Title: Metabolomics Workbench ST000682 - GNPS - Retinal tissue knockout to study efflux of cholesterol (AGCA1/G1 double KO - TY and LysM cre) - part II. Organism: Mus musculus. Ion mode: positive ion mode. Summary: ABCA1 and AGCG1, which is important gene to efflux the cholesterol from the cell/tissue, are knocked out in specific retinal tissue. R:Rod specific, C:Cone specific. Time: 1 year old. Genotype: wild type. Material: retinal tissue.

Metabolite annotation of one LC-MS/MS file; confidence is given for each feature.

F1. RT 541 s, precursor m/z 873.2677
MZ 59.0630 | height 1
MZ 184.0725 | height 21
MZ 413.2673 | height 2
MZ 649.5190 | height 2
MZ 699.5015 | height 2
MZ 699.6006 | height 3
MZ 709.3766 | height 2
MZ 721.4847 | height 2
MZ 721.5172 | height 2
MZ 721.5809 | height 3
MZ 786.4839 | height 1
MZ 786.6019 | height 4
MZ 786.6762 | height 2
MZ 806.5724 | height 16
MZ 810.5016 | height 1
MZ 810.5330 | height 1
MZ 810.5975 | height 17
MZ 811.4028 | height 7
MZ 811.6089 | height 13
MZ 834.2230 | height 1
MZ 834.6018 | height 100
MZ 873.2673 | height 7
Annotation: Not annotated.

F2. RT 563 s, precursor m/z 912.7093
MZ 197.0803 | height 2 | annotation C10H13O4+
MZ 257.2117 | height 2 | annotation C15H29O3+
MZ 299.0619 | height 2
MZ 311.2416 | height 1
MZ 355.0700 | height 3
MZ 359.0296 | height 1
MZ 429.0913 | height 5
MZ 567.4406 | height 30 | annotation C37H59O4+
MZ 680.6277 | height 2
MZ 695.5075 | height 4 | annotation C47H67O4+
MZ 727.5620 | height 1
MZ 763.6041 | height 1
MZ 777.6238 | height 2 | annotation C54H81O3+
MZ 795.6289 | height 14 | annotation C54H83O4+
MZ 812.6554 | height 37 | annotation C54H86NO4+
MZ 895.6724 | height 2
MZ 906.2585 | height 35
MZ 906.5349 | height 2
MZ 906.6098 | height 2
MZ 906.6569 | height 1
MZ 906.6982 | height 2
MZ 912.7104 | height 100 | annotation precursor
Annotation: The ion is best explained as C59H94NO6+.

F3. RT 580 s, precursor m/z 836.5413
MZ 184.0723 | height 8 | annotation C5H15NO4P+
MZ 255.0557 | height 7
MZ 271.0481 | height 16
MZ 391.2847 | height 9 | annotation C24H39O4+
MZ 413.2656 | height 100 | annotation C19H42O7P+
MZ 491.3424 | height 23
MZ 507.4396 | height 11 | annotation C32H59O4+
MZ 535.4722 | height 8 | annotation C34H63O4+
MZ 579.5359 | height 28 | annotation C37H71O4+
MZ 603.5373 | height 60 | annotation C39H71O4+
MZ 623.5041 | height 16
MZ 651.5397 | height 58
MZ 695.5204 | height 9
MZ 743.6244 | height 67
MZ 761.6390 | height 17
MZ 764.5361 | height 30
MZ 764.5721 | height 21
MZ 764.6064 | height 15
MZ 764.7484 | height 8
MZ 778.5737 | height 9
MZ 778.6764 | height 91
MZ 836.5480 | height 75 | annotation precursor
Annotation: Level 4: C46H79NO10P+.

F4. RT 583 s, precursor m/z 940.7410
MZ 311.2415 | height 3
MZ 579.5362 | height 88 | annotation C37H71O4+
MZ 580.5510 | height 6
MZ 595.4730 | height 21 | annotation C39H63O4+
MZ 595.7703 | height 9
MZ 596.7512 | height 3
MZ 596.7770 | height 7
MZ 597.7884 | height 8
MZ 611.8784 | height 17
MZ 694.5306 | height 15
MZ 703.7040 | height 4
MZ 721.4917 | height 85
MZ 721.5637 | height 12
MZ 721.6370 | height 4 | annotation C45H85O6+
MZ 721.6842 | height 5 | annotation C50H89O2+
MZ 721.7348 | height 4
MZ 900.1390 | height 3
MZ 900.2310 | height 76
MZ 900.4812 | height 4
MZ 900.5476 | height 6
MZ 900.7886 | height 8
MZ 940.7442 | height 100 | annotation precursor
Annotation: Lipid: TG 58:12 (C61H94O6, [M+NH4]+).

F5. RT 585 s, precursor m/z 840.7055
MZ 59.0620 | height 3
MZ 274.9783 | height 5
MZ 292.9881 | height 5
MZ 311.2395 | height 3 | annotation C22H31O+
MZ 317.1157 | height 44
MZ 317.1749 | height 6 | annotation C19H25O4+
MZ 317.1970 | height 6 | annotation C16H29O6+
MZ 317.2157 | height 3
MZ 449.3529 | height 3
MZ 450.3748 | height 3 | annotation C31H48NO+
MZ 495.4412 | height 32 | annotation C31H59O4+
MZ 567.4374 | height 7 | annotation C37H59O4+
MZ 623.5056 | height 7 | annotation C41H67O4+
MZ 655.5667 | height 37 | annotation C43H75O4+
MZ 699.5403 | height 3
MZ 725.5493 | height 3
MZ 763.5107 | height 7
MZ 775.5505 | height 3
MZ 793.5302 | height 4
MZ 793.5884 | height 3
MZ 805.6074 | height 3
MZ 840.7081 | height 100 | annotation precursor
Annotation: triacylglycerol; TG 50:6; C53H90O6; [M+NH4]+. Only the total of carbons and double bonds is known.

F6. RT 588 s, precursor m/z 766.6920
MZ 321.1889 | height 1
MZ 338.2212 | height 8
MZ 338.3426 | height 7 | annotation C22H44NO+
MZ 465.3937 | height 2 | annotation C29H53O4+
MZ 467.4101 | height 9 | annotation C29H55O4+
MZ 493.4272 | height 15 | annotation C31H57O4+
MZ 495.4407 | height 18 | annotation C31H59O4+
MZ 507.4418 | height 2 | annotation C32H59O4+
MZ 509.4573 | height 2 | annotation C32H61O4+
MZ 521.4571 | height 20 | annotation C33H61O4+
MZ 523.4739 | height 10 | annotation C33H63O4+
MZ 549.4886 | height 9 | annotation C35H65O4+
MZ 551.5063 | height 4 | annotation C35H67O4+
MZ 577.5215 | height 4 | annotation C37H69O4+
MZ 581.5451 | height 3
MZ 605.5474 | height 1 | annotation C39H73O4+
MZ 625.5172 | height 4
MZ 651.5337 | height 10
MZ 748.7589 | height 5
MZ 749.5107 | height 4
MZ 749.7302 | height 1
MZ 766.6949 | height 100 | annotation precursor
Annotation: Ion formula C47H92NO6+; adduct and structure open. Estimated probability 1.00.

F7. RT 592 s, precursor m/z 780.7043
MZ 121.0283 | height 2
MZ 149.0233 | height 99 | annotation C8H5O3+
MZ 167.0345 | height 7 | annotation C8H7O4+
MZ 279.1602 | height 8 | annotation C16H23O4+
MZ 391.2858 | height 33 | annotation C24H39O4+
MZ 481.4234 | height 4
MZ 492.3460 | height 1
MZ 493.3396 | height 3
MZ 493.4266 | height 2
MZ 495.4389 | height 2
MZ 507.4452 | height 10 | annotation C32H59O4+
MZ 509.4565 | height 26 | annotation C32H61O4+
MZ 521.4564 | height 14 | annotation C33H61O4+
MZ 523.4680 | height 6
MZ 535.4720 | height 16 | annotation C34H63O4+
MZ 537.4929 | height 6 | annotation C34H65O4+
MZ 549.4854 | height 7 | annotation C35H65O4+
MZ 563.4916 | height 1
MZ 745.6252 | height 13
MZ 763.6263 | height 2
MZ 763.6584 | height 1
MZ 780.7065 | height 100 | annotation precursor
Annotation: triacylglycerol; TG 45:1; C48H90O6; [M+NH4]+.

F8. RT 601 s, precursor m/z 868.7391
MZ 293.2247 | height 1
MZ 311.2366 | height 2 | annotation C22H31O+
MZ 313.2741 | height 1
MZ 523.4692 | height 31 | annotation C33H63O4+
MZ 564.8018 | height 5
MZ 565.8076 | height 3
MZ 580.5444 | height 1
MZ 595.4737 | height 6 | annotation C39H63O4+
MZ 612.8885 | height 3
MZ 613.8920 | height 1
MZ 623.5057 | height 7 | annotation C41H67O4+
MZ 651.5356 | height 1
MZ 721.4978 | height 20
MZ 721.6971 | height 1
MZ 799.6822 | height 8 | annotation C51H91O6+ (C4H7N lost)
MZ 799.7730 | height 2
MZ 799.8130 | height 1
MZ 800.0629 | height 8
MZ 800.6808 | height 1
MZ 810.6091 | height 1
MZ 851.7131 | height 3 | annotation C55H95O6+ (NH3 lost)
MZ 868.7397 | height 100 | annotation precursor
Annotation: [M+NH4]+ of TG 52:6, C55H94O6 (rule-based lipid annotation).

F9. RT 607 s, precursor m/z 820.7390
MZ 311.2601 | height 1
MZ 313.2745 | height 2
MZ 495.4388 | height 2 | annotation C31H59O4+
MZ 509.4567 | height 16 | annotation C32H61O4+
MZ 521.4543 | height 10 | annotation C33H61O4+
MZ 523.4724 | height 19 | annotation C33H63O4+
MZ 535.4815 | height 2
MZ 537.4846 | height 15 | annotation C34H65O4+
MZ 547.4724 | height 17 | annotation C35H63O4+
MZ 549.4885 | height 39 | annotation C35H65O4+
MZ 551.5062 | height 4 | annotation C35H67O4+
MZ 561.4845 | height 1
MZ 563.5077 | height 2
MZ 565.5248 | height 1
MZ 575.5035 | height 9 | annotation C37H67O4+
MZ 577.5201 | height 5 | annotation C37H69O4+
MZ 723.4932 | height 1
MZ 762.6046 | height 1
MZ 782.5717 | height 10
MZ 782.7239 | height 41 | annotation C48H96NO6+ (C3H2 lost)
MZ 803.7031 | height 2
MZ 820.7407 | height 100 | annotation precursor
Annotation: Ion formula C51H98NO6+; adduct and structure open. Estimated probability 0.99.

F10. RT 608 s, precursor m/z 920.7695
MZ 313.2733 | height 1
MZ 521.4601 | height 2
MZ 523.4708 | height 1
MZ 547.4771 | height 4
MZ 549.4890 | height 9 | annotation C35H65O4+
MZ 575.5037 | height 8 | annotation C37H67O4+
MZ 577.5298 | height 2
MZ 599.5080 | height 3
MZ 782.7197 | height 5
MZ 820.7346 | height 33
MZ 825.6971 | height 100 | annotation C53H93O6+ (C6H9N lost)
MZ 903.7403 | height 1
MZ 920.7726 | height 40 | annotation precursor
Annotation: Ion formula C59H102NO6+; adduct and structure open. Class: Glycerolipids. Estimated probability 0.97.

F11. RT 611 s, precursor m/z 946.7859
MZ 311.2390 | height 1
MZ 313.2732 | height 1
MZ 341.3023 | height 1
MZ 523.4710 | height 1
MZ 547.4724 | height 4 | annotation C35H63O4+
MZ 549.4903 | height 5 | annotation C35H65O4+
MZ 551.5053 | height 3 | annotation C35H67O4+
MZ 573.4901 | height 8 | annotation C37H65O4+
MZ 575.5049 | height 10 | annotation C37H67O4+
MZ 577.5126 | height 1
MZ 601.5182 | height 19 | annotation C39H69O4+
MZ 603.5356 | height 2
MZ 623.5050 | height 4 | annotation C41H67O4+
MZ 625.5219 | height 2 | annotation C41H69O4+
MZ 627.5393 | height 2
MZ 645.4911 | height 1
MZ 673.5209 | height 4 | annotation C45H69O4+
MZ 829.7288 | height 2
MZ 846.7559 | height 50
MZ 929.7648 | height 4 | annotation C61H101O6+ (NH3 lost)
MZ 943.7709 | height 1
MZ 946.7878 | height 100 | annotation precursor
Annotation: Ion formula C61H104NO6+; adduct and structure open. Class: Glycerolipids. Estimated probability 0.96.

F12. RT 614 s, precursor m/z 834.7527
MZ 59.0632 | height 2
MZ 135.1138 | height 2
MZ 184.0733 | height 20
MZ 313.2660 | height 2
MZ 325.2658 | height 1
MZ 327.3148 | height 1
MZ 535.4698 | height 12 | annotation C34H63O4+
MZ 547.4777 | height 2
MZ 549.4646 | height 3
MZ 549.4940 | height 8
MZ 561.4774 | height 9
MZ 561.5047 | height 5
MZ 563.5021 | height 23 | annotation C36H67O4+
MZ 575.4954 | height 7
MZ 575.5361 | height 2 | annotation C38H71O3+
MZ 577.5116 | height 6
MZ 577.5272 | height 1
MZ 589.5208 | height 5 | annotation C38H69O4+
MZ 591.5300 | height 3
MZ 603.5394 | height 2 | annotation C39H71O4+
MZ 817.7883 | height 2
MZ 834.7543 | height 100 | annotation precursor
Annotation: Formula only (level 4): ion C52H100NO6+; adduct uncertain.

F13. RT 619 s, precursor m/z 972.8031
MZ 203.1795 | height 1 | annotation C15H23+
MZ 269.2253 | height 1 | annotation C20H29+
MZ 287.2375 | height 1 | annotation C20H31O+
MZ 341.3033 | height 3 | annotation C21H41O3+
MZ 549.4894 | height 3 | annotation C35H65O4+
MZ 551.5064 | height 2 | annotation C35H67O4+
MZ 627.5322 | height 15 | annotation C41H71O4+
MZ 651.5358 | height 9 | annotation C43H71O4+
MZ 652.5377 | height 1
MZ 671.5039 | height 3 | annotation C45H67O4+
MZ 822.7541 | height 9
MZ 837.5428 | height 2
MZ 837.7745 | height 2 | annotation C56H101O4+
MZ 863.7840 | height 11 | annotation C58H103O4+
MZ 865.5585 | height 2
MZ 878.7302 | height 1 | annotation C56H96NO6+ (C7H10 lost)
MZ 903.7446 | height 1 | annotation C59H99O6+ (C4H7N lost)
MZ 907.6475 | height 1
MZ 955.7792 | height 3 | annotation C63H103O6+ (NH3 lost)
MZ 963.7034 | height 3
MZ 963.8194 | height 14
MZ 972.8027 | height 100 | annotation precursor
Annotation: Ion formula C63H106NO6+; adduct and structure open. Estimated probability 0.98.

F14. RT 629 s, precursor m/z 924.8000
MZ 293.2272 | height 2
MZ 311.2381 | height 3 | annotation C22H31O+
MZ 313.2737 | height 1
MZ 341.3049 | height 1
MZ 579.5358 | height 44 | annotation C37H71O4+
MZ 623.5053 | height 12 | annotation C41H67O4+
MZ 651.5364 | height 10 | annotation C43H71O4+
MZ 907.7780 | height 7 | annotation C59H103O6+ (NH3 lost)
MZ 921.8505 | height 1
MZ 924.8023 | height 100 | annotation precursor
Annotation: triacylglycerol; TG 56:6; C59H102O6; [M+NH4]+.

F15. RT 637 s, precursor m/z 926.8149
MZ 203.1791 | height 1
MZ 269.2290 | height 1 | annotation C20H29+
MZ 287.2386 | height 2 | annotation C20H31O+
MZ 313.2596 | height 1
MZ 341.3073 | height 2 | annotation C21H41O3+
MZ 579.5353 | height 8 | annotation C37H71O4+
MZ 605.5504 | height 11 | annotation C39H73O4+
MZ 607.5707 | height 3
MZ 613.8948 | height 9
MZ 614.8962 | height 9
MZ 625.5250 | height 7 | annotation C41H69O4+
MZ 627.5338 | height 3 | annotation C41H71O4+
MZ 653.5588 | height 2
MZ 844.7488 | height 1 | annotation C57H98NO3+ (C2H10O3 lost)
MZ 881.7604 | height 20 | annotation C57H101O6+ (C2H7N lost)
MZ 897.7349 | height 25
MZ 909.7968 | height 5 | annotation C59H105O6+ (NH3 lost)
MZ 918.3552 | height 4
MZ 918.8370 | height 18
MZ 919.2827 | height 5
MZ 919.3542 | height 18
MZ 926.8191 | height 100 | annotation precursor
Annotation: Level 3: TG 56:5 | C59H104O6 | [M+NH4]+.

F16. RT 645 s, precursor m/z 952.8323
MZ 293.2252 | height 1
MZ 311.2373 | height 2 | annotation C22H31O+
MZ 341.3049 | height 1
MZ 369.3503 | height 10 | annotation C27H45+
MZ 607.5659 | height 27 | annotation C39H75O4+
MZ 623.5037 | height 1 | annotation C41H67O4+
MZ 639.3060 | height 1
MZ 651.5367 | height 10 | annotation C43H71O4+
MZ 666.6191 | height 5 | annotation C45H80NO2+
MZ 679.5732 | height 1
MZ 863.5574 | height 2
MZ 883.7788 | height 1
MZ 884.7777 | height 1
MZ 905.6446 | height 1
MZ 935.8100 | height 4 | annotation C61H107O6+ (NH3 lost)
MZ 952.8375 | height 100 | annotation precursor
Annotation: Lipid: TG 58:6 (C61H106O6, [M+NH4]+).

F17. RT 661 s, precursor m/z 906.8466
MZ 577.5220 | height 4 | annotation C37H69O4+
MZ 579.5360 | height 10 | annotation C37H71O4+
MZ 601.5146 | height 1
MZ 605.5529 | height 40 | annotation C39H73O4+
MZ 607.5674 | height 18 | annotation C39H75O4+
MZ 633.5804 | height 10 | annotation C41H77O4+
MZ 635.5981 | height 2
MZ 661.6132 | height 1
MZ 880.8328 | height 2
MZ 885.7925 | height 64
MZ 889.8227 | height 1
MZ 906.8530 | height 100 | annotation precursor
Annotation: [M+NH4]+ of TG 54:1, C57H108O6 (rule-based lipid annotation).

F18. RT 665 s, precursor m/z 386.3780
MZ 119.0864 | height 2
MZ 121.1013 | height 2
MZ 123.1187 | height 2
MZ 133.0987 | height 3
MZ 135.1166 | height 6 | annotation C10H15+
MZ 147.1164 | height 10 | annotation C11H15+
MZ 149.0243 | height 4
MZ 149.1326 | height 4
MZ 161.1316 | height 9 | annotation C12H17+
MZ 175.1463 | height 5
MZ 189.1627 | height 2
MZ 203.1784 | height 2
MZ 215.1789 | height 2
MZ 233.2258 | height 2
MZ 243.2108 | height 4 | annotation C18H27+
MZ 257.2236 | height 3
MZ 259.2390 | height 3
MZ 287.2722 | height 3
MZ 369.3512 | height 100 | annotation C27H45+ (NH3 lost)
MZ 371.3594 | height 25
MZ 380.2782 | height 13
MZ 386.3835 | height 6
Annotation: Ion formula C27H48N+; adduct and structure open. Class: Steroids and steroid derivatives. Estimated probability 1.00.

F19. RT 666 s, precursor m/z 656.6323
MZ 135.1166 | height 1
MZ 147.1158 | height 2
MZ 161.1317 | height 2
MZ 175.1482 | height 1
MZ 243.2092 | height 2
MZ 287.2734 | height 1
MZ 369.3519 | height 100 | annotation C27H45+
MZ 371.3528 | height 1
MZ 478.3902 | height 18
MZ 492.4029 | height 6
MZ 639.4087 | height 1
MZ 639.6090 | height 2
MZ 656.6351 | height 14 | annotation precursor
Annotation: [M+NH4]+ of CE 17:0, C44H78O2 (rule-based lipid annotation). Branching and the place of the chain on the backbone are not determined.

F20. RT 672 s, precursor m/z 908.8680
MZ 301.1402 | height 2
MZ 391.2797 | height 1
MZ 413.2662 | height 53
MZ 473.2660 | height 5
MZ 473.3522 | height 1
MZ 523.4696 | height 2
MZ 551.5024 | height 1
MZ 579.5351 | height 6 | annotation C37H71O4+
MZ 607.5652 | height 65 | annotation C39H75O4+
MZ 635.5995 | height 8 | annotation C41H79O4+
MZ 649.6043 | height 1
MZ 663.6326 | height 3 | annotation C43H83O4+
MZ 908.8641 | height 100 | annotation precursor
Annotation: Level 3: TG 54:0 | C57H110O6 | [M+NH4]+.

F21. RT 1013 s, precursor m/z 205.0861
MZ 121.0215 | height 2
MZ 121.0305 | height 13
MZ 149.0229 | height 100 | annotation C8H5O3+ (C4H8 lost)
MZ 188.1149 | height 1
Annotation: Ion formula C12H13O3+; adduct and structure open. Estimated probability 0.99.
Chance of each structure for C12H14O4 [M+H-H2O]+: Monobutyl phthalate, CCCCOC(=O)c1ccccc1C(=O)O, p=42% | not listed, p=58%
